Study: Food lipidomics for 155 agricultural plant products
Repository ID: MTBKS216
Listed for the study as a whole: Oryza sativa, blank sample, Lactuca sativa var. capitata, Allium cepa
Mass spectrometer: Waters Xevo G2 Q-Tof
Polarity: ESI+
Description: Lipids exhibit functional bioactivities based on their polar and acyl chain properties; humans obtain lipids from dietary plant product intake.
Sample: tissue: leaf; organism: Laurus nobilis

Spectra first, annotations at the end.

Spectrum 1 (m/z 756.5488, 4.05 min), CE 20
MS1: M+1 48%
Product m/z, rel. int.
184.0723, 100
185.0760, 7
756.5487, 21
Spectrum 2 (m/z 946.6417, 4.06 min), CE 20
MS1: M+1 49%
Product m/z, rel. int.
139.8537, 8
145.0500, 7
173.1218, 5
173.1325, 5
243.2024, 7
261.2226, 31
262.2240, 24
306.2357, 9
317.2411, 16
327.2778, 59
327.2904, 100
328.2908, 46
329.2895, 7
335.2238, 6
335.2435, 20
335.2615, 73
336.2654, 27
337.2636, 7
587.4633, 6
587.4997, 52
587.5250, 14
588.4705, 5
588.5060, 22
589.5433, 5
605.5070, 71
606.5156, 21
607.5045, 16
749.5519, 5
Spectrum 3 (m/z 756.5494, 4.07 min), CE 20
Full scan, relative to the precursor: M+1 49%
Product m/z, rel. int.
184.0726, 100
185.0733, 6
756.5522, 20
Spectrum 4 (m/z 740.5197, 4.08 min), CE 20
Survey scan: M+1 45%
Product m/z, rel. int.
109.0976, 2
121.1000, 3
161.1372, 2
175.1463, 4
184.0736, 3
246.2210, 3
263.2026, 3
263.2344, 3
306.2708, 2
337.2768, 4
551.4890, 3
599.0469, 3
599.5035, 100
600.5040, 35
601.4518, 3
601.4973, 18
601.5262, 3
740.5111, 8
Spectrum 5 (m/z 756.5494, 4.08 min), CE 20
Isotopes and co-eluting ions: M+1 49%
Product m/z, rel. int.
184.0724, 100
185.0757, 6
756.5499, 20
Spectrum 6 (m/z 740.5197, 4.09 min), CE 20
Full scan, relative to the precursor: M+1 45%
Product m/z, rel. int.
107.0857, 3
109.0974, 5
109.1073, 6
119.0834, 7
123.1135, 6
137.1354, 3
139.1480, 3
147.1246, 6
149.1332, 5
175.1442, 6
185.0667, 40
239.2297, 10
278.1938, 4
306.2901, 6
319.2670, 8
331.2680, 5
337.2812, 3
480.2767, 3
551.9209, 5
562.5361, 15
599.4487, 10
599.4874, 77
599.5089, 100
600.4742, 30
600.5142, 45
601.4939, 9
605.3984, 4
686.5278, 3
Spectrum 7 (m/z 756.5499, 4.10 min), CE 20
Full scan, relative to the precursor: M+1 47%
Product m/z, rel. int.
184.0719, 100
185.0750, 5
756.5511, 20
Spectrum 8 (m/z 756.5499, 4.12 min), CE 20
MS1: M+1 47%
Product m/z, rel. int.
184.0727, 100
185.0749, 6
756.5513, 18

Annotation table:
1 (756.5488): Likely formula C42H78NO8P ([M+H]+, ion C42H79NO8P+). Class: Glycerophospholipids.
Annotated peaks: 756.5487 = C42H79NO8P+ precursor; 184.0723 = C5H15NO4P+
2 (946.6417): The ion is best explained as C50H92NO15+.
Annotated peaks: 749.5519 = C44H77O9+; 587.5250 = C35H71O6+; 587.4997 = C38H67O4+; 587.4633 = C37H63O5+; 335.2615 = C24H33N+•; 335.2435 = C17H35O6+; 327.2904 = C20H39O3+; 261.2226 = C18H29O+; 173.1325 = C13H17+; 145.0500 = C6H9O4+
3 (756.5494): Likely formula C42H78NO8P ([M+H]+, ion C42H79NO8P+). Class: Glycerophospholipids.
Annotated peaks: 756.5522 = C42H79NO8P+ precursor; 184.0726 = C5H15NO4P+
4 (740.5197): Lipid: PE 36:4 (C41H74NO8P, [M+H]+).
Annotated peaks: 601.4973 = C35H70O5P+; 599.5035 = C39H67O4+
5 (756.5494): Likely formula C42H78NO8P ([M+H]+, ion C42H79NO8P+). Class: Glycerophospholipids.
Annotated peaks: 756.5499 = C42H79NO8P+ precursor; 184.0724 = C5H15NO4P+
6 (740.5197): phosphatidylethanolamine; PE 36:4; C41H74NO8P; [M+H]+.
Annotated peaks: 601.4939 = C35H70O5P+; 600.4742 = C34H67NO5P+
7 (756.5499): Ion formula C42H79NO8P+; adduct and structure open. Class: Glycerophospholipids.
Annotated peaks: 756.5511 = C42H79NO8P+ precursor; 184.0719 = C9H12O4+•
8 (756.5499): Likely formula C42H78NO8P ([M+H]+, ion C42H79NO8P+). Class: Glycerophospholipids.
Annotated peaks: 756.5513 = C42H79NO8P+ precursor; 184.0727 = C5H15NO4P+
